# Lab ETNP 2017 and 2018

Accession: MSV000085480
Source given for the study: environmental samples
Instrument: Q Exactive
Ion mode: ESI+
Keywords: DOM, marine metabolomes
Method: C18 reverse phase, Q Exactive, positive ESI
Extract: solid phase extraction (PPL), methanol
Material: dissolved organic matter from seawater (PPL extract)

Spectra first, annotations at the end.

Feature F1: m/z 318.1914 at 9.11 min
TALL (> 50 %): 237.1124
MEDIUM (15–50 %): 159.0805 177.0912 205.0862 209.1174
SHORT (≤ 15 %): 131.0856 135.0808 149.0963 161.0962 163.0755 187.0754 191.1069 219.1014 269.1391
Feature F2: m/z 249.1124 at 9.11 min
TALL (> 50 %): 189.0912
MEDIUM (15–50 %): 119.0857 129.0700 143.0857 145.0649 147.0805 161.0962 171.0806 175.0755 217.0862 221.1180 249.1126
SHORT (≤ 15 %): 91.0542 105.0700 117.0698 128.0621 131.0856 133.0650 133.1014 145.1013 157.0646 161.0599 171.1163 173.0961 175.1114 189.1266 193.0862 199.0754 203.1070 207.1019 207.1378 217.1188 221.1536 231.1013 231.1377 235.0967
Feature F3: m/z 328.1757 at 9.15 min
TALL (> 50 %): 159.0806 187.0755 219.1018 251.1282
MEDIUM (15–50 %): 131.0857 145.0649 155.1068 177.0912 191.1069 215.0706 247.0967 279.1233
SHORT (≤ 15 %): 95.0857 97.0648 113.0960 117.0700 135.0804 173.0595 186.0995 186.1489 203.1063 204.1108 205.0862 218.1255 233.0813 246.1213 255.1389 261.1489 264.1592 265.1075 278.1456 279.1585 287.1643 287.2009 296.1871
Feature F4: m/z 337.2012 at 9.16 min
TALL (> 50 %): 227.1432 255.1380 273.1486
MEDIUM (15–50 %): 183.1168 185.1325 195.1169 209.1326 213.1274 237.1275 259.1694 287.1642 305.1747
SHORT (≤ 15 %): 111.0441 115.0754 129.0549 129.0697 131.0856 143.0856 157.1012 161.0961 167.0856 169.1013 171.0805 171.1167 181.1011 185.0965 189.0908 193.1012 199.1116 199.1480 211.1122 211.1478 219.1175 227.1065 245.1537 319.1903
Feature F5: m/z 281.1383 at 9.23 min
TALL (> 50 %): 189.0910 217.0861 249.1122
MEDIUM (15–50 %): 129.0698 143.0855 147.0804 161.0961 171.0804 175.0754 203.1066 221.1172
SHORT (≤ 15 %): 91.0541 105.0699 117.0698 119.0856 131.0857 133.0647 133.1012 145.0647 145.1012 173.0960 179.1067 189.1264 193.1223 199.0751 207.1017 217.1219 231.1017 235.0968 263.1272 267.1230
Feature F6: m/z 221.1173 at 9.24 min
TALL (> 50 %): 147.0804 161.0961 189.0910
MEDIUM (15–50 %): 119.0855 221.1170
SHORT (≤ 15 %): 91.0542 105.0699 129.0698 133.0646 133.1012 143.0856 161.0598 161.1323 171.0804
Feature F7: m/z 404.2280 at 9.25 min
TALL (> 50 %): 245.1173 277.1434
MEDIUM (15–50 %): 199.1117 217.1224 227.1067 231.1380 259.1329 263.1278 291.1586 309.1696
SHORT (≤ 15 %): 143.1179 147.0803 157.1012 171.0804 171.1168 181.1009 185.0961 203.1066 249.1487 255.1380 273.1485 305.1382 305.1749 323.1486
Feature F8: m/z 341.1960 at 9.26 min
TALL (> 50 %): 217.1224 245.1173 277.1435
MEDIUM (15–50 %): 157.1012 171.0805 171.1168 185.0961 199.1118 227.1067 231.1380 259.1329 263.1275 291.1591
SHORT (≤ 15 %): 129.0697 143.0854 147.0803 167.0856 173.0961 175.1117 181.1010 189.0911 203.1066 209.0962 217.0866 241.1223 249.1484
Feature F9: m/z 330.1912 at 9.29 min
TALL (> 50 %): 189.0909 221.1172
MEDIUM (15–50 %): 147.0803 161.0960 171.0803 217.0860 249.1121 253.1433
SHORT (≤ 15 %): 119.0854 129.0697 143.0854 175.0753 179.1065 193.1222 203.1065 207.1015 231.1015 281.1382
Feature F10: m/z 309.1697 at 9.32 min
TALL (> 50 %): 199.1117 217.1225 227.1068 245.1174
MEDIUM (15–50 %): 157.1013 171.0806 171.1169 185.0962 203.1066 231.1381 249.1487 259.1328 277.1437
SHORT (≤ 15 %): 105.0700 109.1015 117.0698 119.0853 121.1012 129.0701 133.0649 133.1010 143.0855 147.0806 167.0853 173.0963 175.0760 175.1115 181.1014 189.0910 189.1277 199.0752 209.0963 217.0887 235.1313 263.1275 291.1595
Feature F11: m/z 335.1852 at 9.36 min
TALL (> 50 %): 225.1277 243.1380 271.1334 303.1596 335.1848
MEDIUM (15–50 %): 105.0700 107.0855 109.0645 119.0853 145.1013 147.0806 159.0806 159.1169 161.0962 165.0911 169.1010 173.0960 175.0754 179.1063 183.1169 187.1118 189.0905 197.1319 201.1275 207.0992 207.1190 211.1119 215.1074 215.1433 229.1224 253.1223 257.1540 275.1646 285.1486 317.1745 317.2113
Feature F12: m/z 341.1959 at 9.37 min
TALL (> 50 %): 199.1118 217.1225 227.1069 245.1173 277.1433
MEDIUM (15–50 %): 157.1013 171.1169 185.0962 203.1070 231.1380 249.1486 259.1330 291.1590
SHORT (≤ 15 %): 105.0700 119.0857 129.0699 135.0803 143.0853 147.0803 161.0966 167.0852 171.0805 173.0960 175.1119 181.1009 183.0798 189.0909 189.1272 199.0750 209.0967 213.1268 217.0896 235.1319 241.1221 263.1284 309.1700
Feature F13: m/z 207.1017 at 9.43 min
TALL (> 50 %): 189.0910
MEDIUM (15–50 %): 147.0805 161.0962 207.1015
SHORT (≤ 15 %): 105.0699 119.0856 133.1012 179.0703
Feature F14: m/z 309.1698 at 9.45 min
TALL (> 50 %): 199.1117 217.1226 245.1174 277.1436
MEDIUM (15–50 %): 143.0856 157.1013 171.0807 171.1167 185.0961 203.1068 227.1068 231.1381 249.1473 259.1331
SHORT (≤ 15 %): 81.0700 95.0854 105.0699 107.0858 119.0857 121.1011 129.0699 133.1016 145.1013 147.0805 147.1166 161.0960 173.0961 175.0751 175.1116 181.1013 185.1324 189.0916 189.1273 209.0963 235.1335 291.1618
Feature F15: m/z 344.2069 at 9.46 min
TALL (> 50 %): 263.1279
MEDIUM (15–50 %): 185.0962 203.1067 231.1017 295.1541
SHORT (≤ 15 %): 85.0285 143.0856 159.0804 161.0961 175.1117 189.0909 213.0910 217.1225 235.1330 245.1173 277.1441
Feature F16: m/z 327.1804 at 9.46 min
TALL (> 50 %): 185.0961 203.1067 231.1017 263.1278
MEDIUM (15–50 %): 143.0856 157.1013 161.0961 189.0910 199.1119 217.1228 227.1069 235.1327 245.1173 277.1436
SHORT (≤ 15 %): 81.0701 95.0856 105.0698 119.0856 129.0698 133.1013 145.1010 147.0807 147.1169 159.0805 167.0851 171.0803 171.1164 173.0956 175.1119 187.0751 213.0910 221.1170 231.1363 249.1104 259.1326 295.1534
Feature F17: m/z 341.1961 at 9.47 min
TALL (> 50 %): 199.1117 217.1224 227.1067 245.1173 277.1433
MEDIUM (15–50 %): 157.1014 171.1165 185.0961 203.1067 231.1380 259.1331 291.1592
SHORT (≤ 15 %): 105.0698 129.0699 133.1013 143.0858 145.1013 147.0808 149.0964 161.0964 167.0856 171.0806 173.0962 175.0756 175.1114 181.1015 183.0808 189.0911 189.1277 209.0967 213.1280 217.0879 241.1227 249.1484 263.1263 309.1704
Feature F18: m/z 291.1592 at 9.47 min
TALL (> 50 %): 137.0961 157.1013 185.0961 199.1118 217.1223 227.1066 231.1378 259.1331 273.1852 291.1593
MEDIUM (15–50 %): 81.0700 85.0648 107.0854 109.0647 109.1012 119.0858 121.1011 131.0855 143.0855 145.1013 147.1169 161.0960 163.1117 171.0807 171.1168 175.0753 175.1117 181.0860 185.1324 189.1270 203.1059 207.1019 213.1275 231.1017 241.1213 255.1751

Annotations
F1 (318.1914): Likely formula C15H24O6 ([M+NH4]+, ion C15H28NO6+). Class: Fatty Acyls.
Peak assignments: 131.0856 C10H11+; 135.0808 C9H11O+; 149.0963 C10H13O+; 159.0805 C11H11O+; 161.0962 C11H13O+; 163.0755 C10H11O2+; 187.0754 C12H11O2+; 191.1069 C12H15O2+; 205.0862 C12H13O3+; 209.1174 C12H17O3+; 219.1014 C13H15O3+ (loss of C2H13NO3); 237.1124 C13H17O4+ (loss of C2H11NO2); 269.1391 C14H21O5+ (loss of CH7NO)
F2 (249.1124): Ion formula C14H17O4+; adduct and structure open.
Peak assignments: 91.0542 C7H7+; 105.0700 C8H9+; 117.0698 C9H9+; 119.0857 C9H11+; 129.0700 C10H9+; 131.0856 C10H11+; 133.0650 C9H9O+; 133.1014 C10H13+; 143.0857 C11H11+; 145.0649 C10H9O+; 145.1013 C11H13+; 147.0805 C10H11O+; 157.0646 C11H9O+ (loss of C3H8O3); 161.0599 C10H9O2+ (loss of C4H8O2); 161.0962 C11H13O+ (loss of C3H4O3); 171.0806 C12H11O+ (loss of C2H6O3); 171.1163 C13H15+ (loss of CH2O4); 173.0961 C12H13O+ (loss of C2H4O3); 175.0755 C11H11O2+ (loss of C3H6O2); 175.1114 C12H15O+ (loss of C2H2O3); 189.0912 C12H13O2+ (loss of C2H4O2); 193.0862 C11H13O3+ (loss of C3H4O); 199.0754 C13H11O2+ (loss of CH6O2); 203.1070 C13H15O2+ (loss of CH2O2); 207.1019 C12H15O3+ (loss of C2H2O); 217.0862 C13H13O3+ (loss of CH4O); 221.1180 C13H17O3+ (loss of CO); 231.1013 C14H15O3+ (loss of H2O); 235.0967 C13H15O4+ (loss of CH2); 249.1126 precursor
F3 (328.1757): Likely formula C16H22O6 ([M+NH4]+, ion C16H26NO6+).
Peak assignments: 95.0857 C7H11+; 97.0648 C6H9O+; 113.0960 C7H13O+; 117.0700 C9H9+; 131.0857 C10H11+; 135.0804 C9H11O+; 145.0649 C10H9O+; 155.1068 C9H15O2+; 159.0806 C11H11O+; 173.0595 C11H9O2+; 177.0912 C11H13O2+; 186.1489 C10H20NO2+; 191.1069 C12H15O2+; 203.1063 C13H15O2+; 215.0706 C13H11O3+; 219.1018 C13H15O3+; 233.0813 C13H13O4+ (loss of C3H13NO2); 247.0967 C14H15O4+ (loss of C2H11NO2); 251.1282 C14H19O4+ (loss of C2H7NO2); 264.1592 C15H22NO3+ (loss of CH2O2 + H2O); 265.1075 C14H17O5+ (loss of C2H9NO); 279.1233 C15H19O5+ (loss of CH7NO)
F4 (337.2012): Ion formula C19H29O5+; adduct and structure open.
Peak assignments: 111.0441 C6H7O2+; 115.0754 C6H11O2+; 129.0549 C6H9O3+; 129.0697 C10H9+; 131.0856 C10H11+; 143.0856 C11H11+; 157.1012 C12H13+; 161.0961 C11H13O+; 167.0856 C13H11+; 169.1013 C13H13+; 171.0805 C12H11O+; 171.1167 C13H15+; 181.1011 C14H13+; 183.1168 C14H15+; 185.0965 C13H13O+; 185.1325 C14H17+; 189.0908 C12H13O2+; 199.1480 C15H19+; 209.1326 C16H17+; 211.1478 C16H19+; 219.1175 C17H15+; 227.1432 C16H19O+; 237.1275 C17H17O+; 245.1537 C16H21O2+ (loss of C3H8O3); 255.1380 C17H19O2+ (loss of C2H10O3); 259.1694 C17H23O2+ (loss of C2H6O3); 273.1486 C17H21O3+ (loss of C2H8O2); 287.1642 C18H23O3+ (loss of CH6O2); 305.1747 C18H25O4+ (loss of CH4O); 319.1903 C19H27O4+ (loss of H2O)
F5 (281.1383): Ion formula C15H21O5+; adduct and structure open.
Peak assignments: 91.0541 C7H7+; 105.0699 C8H9+; 117.0698 C9H9+; 119.0856 C9H11+; 129.0698 C10H9+; 131.0857 C10H11+; 133.0647 C9H9O+; 133.1012 C10H13+; 143.0855 C11H11+; 145.0647 C10H9O+; 145.1012 C11H13+; 147.0804 C10H11O+; 161.0961 C11H13O+; 171.0804 C12H11O+; 173.0960 C12H13O+; 175.0754 C11H11O2+; 179.1067 C11H15O2+; 189.0910 C12H13O2+ (loss of C3H8O3); 193.1223 C12H17O2+ (loss of C3H4O3); 199.0751 C13H11O2+ (loss of C2H10O3); 203.1066 C13H15O2+ (loss of C2H6O3); 207.1017 C12H15O3+ (loss of C3H6O2); 217.0861 C13H13O3+ (loss of C2H8O2); 217.1219 C14H17O2+ (loss of CH2O2 + H2O); 221.1172 C13H17O3+ (loss of C2H4O2); 231.1017 C14H15O3+ (loss of CH6O2); 235.0968 C13H15O4+ (loss of C2H6O); 249.1122 C14H17O4+ (loss of CH4O); 263.1272 C15H19O4+ (loss of H2O); 267.1230 C14H19O5+ (loss of CH2)
F6 (221.1173): Ion formula C13H17O3+; adduct and structure open.
Peak assignments: 91.0542 C7H7+; 105.0699 C8H9+; 119.0855 C9H11+; 129.0698 C10H9+ (loss of C3H8O3); 133.0646 C9H9O+ (loss of C4H8O2); 133.1012 C10H13+ (loss of C3H4O3); 143.0856 C11H11+ (loss of C2H6O3); 147.0804 C10H11O+ (loss of C3H6O2); 161.0598 C10H9O2+ (loss of C3H8O); 161.0961 C11H13O+ (loss of C2H4O2); 171.0804 C12H11O+ (loss of CH6O2); 189.0910 C12H13O2+ (loss of CH4O); 221.1170 precursor
F7 (404.2280): Likely formula C19H30O8 ([M+NH4]+, ion C19H34NO8+).
Peak assignments: 147.0803 C10H11O+; 157.1012 C12H13+; 171.0804 C12H11O+; 171.1168 C13H15+; 181.1009 C14H13+; 185.0961 C13H13O+; 199.1117 C14H15O+; 203.1066 C13H15O2+; 217.1224 C14H17O2+; 255.1380 C17H19O2+; 259.1329 C16H19O3+; 273.1485 C17H21O3+; 277.1434 C16H21O4+; 291.1586 C17H23O4+; 305.1382 C17H21O5+ (loss of C2H13NO3); 305.1749 C18H25O4+ (loss of CH9NO4); 309.1696 C17H25O5+ (loss of C2H9NO3); 323.1486 C17H23O6+ (loss of C2H11NO2)
F8 (341.1960): Likely formula C18H28O6 ([M+H]+, ion C18H29O6+).
Peak assignments: 129.0697 C10H9+; 143.0854 C11H11+; 147.0803 C10H11O+; 157.1012 C12H13+; 167.0856 C13H11+; 171.0805 C12H11O+; 171.1168 C13H15+; 173.0961 C12H13O+; 175.1117 C12H15O+; 181.1010 C14H13+; 185.0961 C13H13O+; 209.0962 C15H13O+; 227.1067 C15H15O2+; 231.1380 C15H19O2+; 241.1223 C16H17O2+; 245.1173 C15H17O3+ (loss of C3H12O3); 249.1484 C15H21O3+ (loss of C3H8O3); 259.1329 C16H19O3+ (loss of C2H10O3); 263.1275 C15H19O4+ (loss of C3H10O2); 277.1435 C16H21O4+ (loss of C2H8O2); 291.1591 C17H23O4+ (loss of CH6O2)
F9 (330.1912): Likely formula C16H24O6 ([M+NH4]+, ion C16H28NO6+).
Peak assignments: 119.0854 C9H11+; 129.0697 C10H9+; 143.0854 C11H11+; 147.0803 C10H11O+; 161.0960 C11H13O+; 171.0803 C12H11O+; 175.0753 C11H11O2+; 179.1065 C11H15O2+; 193.1222 C12H17O2+; 203.1065 C13H15O2+; 217.0860 C13H13O3+; 221.1172 C13H17O3+; 231.1015 C14H15O3+ (loss of C2H13NO3); 249.1121 C14H17O4+ (loss of C2H11NO2); 253.1433 C14H21O4+ (loss of C2H7NO2); 281.1382 C15H21O5+ (loss of CH7NO)
F10 (309.1697): Ion formula C17H25O5+; adduct and structure open. Possibly an in-source product of F7.
Peak assignments: 105.0700 C8H9+; 109.1015 C8H13+; 117.0698 C9H9+; 119.0853 C9H11+; 121.1012 C9H13+; 129.0701 C10H9+; 133.0649 C9H9O+; 133.1010 C10H13+; 143.0855 C11H11+; 147.0806 C10H11O+; 157.1013 C12H13+; 167.0853 C13H11+; 171.1169 C13H15+; 173.0963 C12H13O+; 175.0760 C11H11O2+; 175.1115 C12H15O+; 181.1014 C14H13+; 189.0910 C12H13O2+; 189.1277 C13H17O+; 199.1117 C14H15O+; 203.1066 C13H15O2+; 209.0963 C15H13O+; 217.1225 C14H17O2+ (loss of C3H8O3); 227.1068 C15H15O2+ (loss of C2H10O3); 231.1381 C15H19O2+ (loss of C2H6O3); 245.1174 C15H17O3+ (loss of C2H8O2); 249.1487 C15H21O3+ (loss of C2H4O2); 259.1328 C16H19O3+ (loss of CH6O2); 263.1275 C15H19O4+ (loss of C2H6O); 277.1437 C16H21O4+ (loss of CH4O); 291.1595 C17H23O4+ (loss of H2O)
F11 (335.1852): Ion formula C19H27O5+; adduct and structure open.
Peak assignments: 105.0700 C8H9+; 107.0855 C8H11+; 109.0645 C7H9O+; 119.0853 C9H11+; 145.1013 C11H13+; 147.0806 C10H11O+; 159.0806 C11H11O+; 159.1169 C12H15+; 161.0962 C11H13O+; 165.0911 C10H13O2+; 169.1010 C13H13+; 173.0960 C12H13O+; 175.0754 C11H11O2+; 179.1063 C11H15O2+; 183.1169 C14H15+; 187.1118 C13H15O+; 189.0905 C12H13O2+; 197.1319 C15H17+; 201.1275 C14H17O+; 215.1074 C14H15O2+; 215.1433 C15H19O+; 225.1277 C16H17O+; 229.1224 C15H17O2+; 243.1380 C16H19O2+ (loss of C3H8O3); 253.1223 C17H17O2+ (loss of C2H10O3); 257.1540 C17H21O2+ (loss of C2H6O3); 271.1334 C17H19O3+ (loss of C2H8O2); 275.1646 C17H23O3+ (loss of C2H4O2); 285.1486 C18H21O3+ (loss of CH6O2); 303.1596 C18H23O4+ (loss of CH4O); 317.1745 C19H25O4+ (loss of H2O); 335.1848 precursor
F12 (341.1959): Likely formula C18H28O6 ([M+H]+, ion C18H29O6+).
Peak assignments: 105.0700 C8H9+; 119.0857 C9H11+; 129.0699 C10H9+; 135.0803 C9H11O+; 143.0853 C11H11+; 147.0803 C10H11O+; 157.1013 C12H13+; 161.0966 C11H13O+; 167.0852 C13H11+; 171.0805 C12H11O+; 171.1169 C13H15+; 173.0960 C12H13O+; 175.1119 C12H15O+; 181.1009 C14H13+; 183.0798 C13H11O+; 185.0962 C13H13O+; 189.1272 C13H17O+; 209.0967 C15H13O+; 213.1268 C15H17O+; 227.1069 C15H15O2+; 231.1380 C15H19O2+; 241.1221 C16H17O2+; 245.1173 C15H17O3+ (loss of C3H12O3); 249.1486 C15H21O3+ (loss of C3H8O3); 259.1330 C16H19O3+ (loss of C2H10O3); 263.1284 C15H19O4+ (loss of C3H10O2); 277.1433 C16H21O4+ (loss of C2H8O2); 291.1590 C17H23O4+ (loss of CH6O2); 309.1700 C17H25O5+ (loss of CH4O)
F13 (207.1017): Ion formula C12H15O3+; adduct and structure open. Possibly an in-source product of F18.
Peak assignments: 105.0699 C8H9+; 119.0856 C9H11+ (loss of C3H4O3); 133.1012 C10H13+ (loss of C2H2O3); 147.0805 C10H11O+ (loss of C2H4O2); 161.0962 C11H13O+ (loss of CH2O2); 179.0703 C10H11O3+ (loss of C2H4); 189.0910 C12H13O2+ (loss of H2O); 207.1015 precursor
F14 (309.1698): Ion formula C17H25O5+; adduct and structure open.
Peak assignments: 81.0700 C6H9+; 95.0854 C7H11+; 105.0699 C8H9+; 107.0858 C8H11+; 119.0857 C9H11+; 121.1011 C9H13+; 129.0699 C10H9+; 133.1016 C10H13+; 143.0856 C11H11+; 145.1013 C11H13+; 147.0805 C10H11O+; 147.1166 C11H15+; 157.1013 C12H13+; 161.0960 C11H13O+; 171.1167 C13H15+; 173.0961 C12H13O+; 175.0751 C11H11O2+; 175.1116 C12H15O+; 181.1013 C14H13+; 185.1324 C14H17+; 189.0916 C12H13O2+; 189.1273 C13H17O+; 199.1117 C14H15O+; 203.1068 C13H15O2+; 209.0963 C15H13O+; 217.1226 C14H17O2+ (loss of C3H8O3); 227.1068 C15H15O2+ (loss of C2H10O3); 231.1381 C15H19O2+ (loss of C2H6O3); 235.1335 C14H19O3+ (loss of C3H6O2); 245.1174 C15H17O3+ (loss of C2H8O2); 259.1331 C16H19O3+ (loss of CH6O2); 277.1436 C16H21O4+ (loss of CH4O)
F15 (344.2069): Likely formula C17H26O6 ([M+NH4]+, ion C17H30NO6+).
Peak assignments: 85.0285 C4H5O2+; 143.0856 C11H11+; 159.0804 C11H11O+; 161.0961 C11H13O+; 175.1117 C12H15O+; 185.0962 C13H13O+; 189.0909 C12H13O2+; 213.0910 C14H13O2+; 217.1225 C14H17O2+; 231.1017 C14H15O3+; 235.1330 C14H19O3+; 245.1173 C15H17O3+ (loss of C2H13NO3); 263.1279 C15H19O4+ (loss of C2H11NO2); 277.1441 C16H21O4+ (loss of CH9NO2); 295.1541 C16H23O5+ (loss of CH7NO)
F16 (327.1804): Likely formula C17H26O6 ([M+H]+, ion C17H27O6+).
Peak assignments: 81.0701 C6H9+; 95.0856 C7H11+; 105.0698 C8H9+; 119.0856 C9H11+; 129.0698 C10H9+; 133.1013 C10H13+; 143.0856 C11H11+; 145.1010 C11H13+; 147.0807 C10H11O+; 147.1169 C11H15+; 157.1013 C12H13+; 159.0805 C11H11O+; 161.0961 C11H13O+; 167.0851 C13H11+; 171.0803 C12H11O+; 171.1164 C13H15+; 173.0956 C12H13O+; 175.1119 C12H15O+; 199.1119 C14H15O+; 213.0910 C14H13O2+; 217.1228 C14H17O2+; 221.1170 C13H17O3+; 227.1069 C15H15O2+; 231.1017 C14H15O3+ (loss of C3H12O3); 235.1327 C14H19O3+ (loss of C3H8O3); 245.1173 C15H17O3+ (loss of C2H10O3); 259.1326 C16H19O3+ (loss of CH8O3); 263.1278 C15H19O4+ (loss of C2H8O2); 277.1436 C16H21O4+ (loss of CH6O2); 295.1534 C16H23O5+ (loss of CH4O)
F17 (341.1961): Likely formula C18H28O6 ([M+H]+, ion C18H29O6+).
Peak assignments: 105.0698 C8H9+; 129.0699 C10H9+; 133.1013 C10H13+; 143.0858 C11H11+; 145.1013 C11H13+; 147.0808 C10H11O+; 149.0964 C10H13O+; 157.1014 C12H13+; 161.0964 C11H13O+; 167.0856 C13H11+; 171.0806 C12H11O+; 171.1165 C13H15+; 173.0962 C12H13O+; 175.0756 C11H11O2+; 175.1114 C12H15O+; 181.1015 C14H13+; 183.0808 C13H11O+; 185.0961 C13H13O+; 189.1277 C13H17O+; 209.0967 C15H13O+; 213.1280 C15H17O+; 227.1067 C15H15O2+; 231.1380 C15H19O2+; 241.1227 C16H17O2+; 245.1173 C15H17O3+ (loss of C3H12O3); 249.1484 C15H21O3+ (loss of C3H8O3); 259.1331 C16H19O3+ (loss of C2H10O3); 277.1433 C16H21O4+ (loss of C2H8O2); 291.1592 C17H23O4+ (loss of CH6O2); 309.1704 C17H25O5+ (loss of CH4O)
F18 (291.1592): Ion formula C17H23O4+; adduct and structure open. Co-elutes with F17, which gives this ion as a fragment: possibly formed in the source.
Peak assignments: 81.0700 C6H9+; 85.0648 C5H9O+; 107.0854 C8H11+; 109.0647 C7H9O+; 109.1012 C8H13+; 119.0858 C9H11+; 121.1011 C9H13+; 131.0855 C10H11+; 137.0961 C9H13O+; 143.0855 C11H11+; 145.1013 C11H13+; 147.1169 C11H15+; 157.1013 C12H13+; 161.0960 C11H13O+; 163.1117 C11H15O+; 171.0807 C12H11O+; 171.1168 C13H15+; 175.0753 C11H11O2+; 175.1117 C12H15O+; 181.0860 C10H13O3+; 185.0961 C13H13O+; 185.1324 C14H17+; 189.1270 C13H17O+; 199.1118 C14H15O+ (loss of C3H8O3); 203.1059 C13H15O2+ (loss of C4H8O2); 207.1019 C12H15O3+ (loss of C5H8O); 213.1275 C15H17O+ (loss of C2H6O3); 217.1223 C14H17O2+ (loss of C3H6O2); 227.1066 C15H15O2+ (loss of C2H8O2); 231.1017 C14H15O3+ (loss of C3H8O); 231.1378 C15H19O2+ (loss of C2H4O2); 259.1331 C16H19O3+ (loss of CH4O); 291.1593 precursor
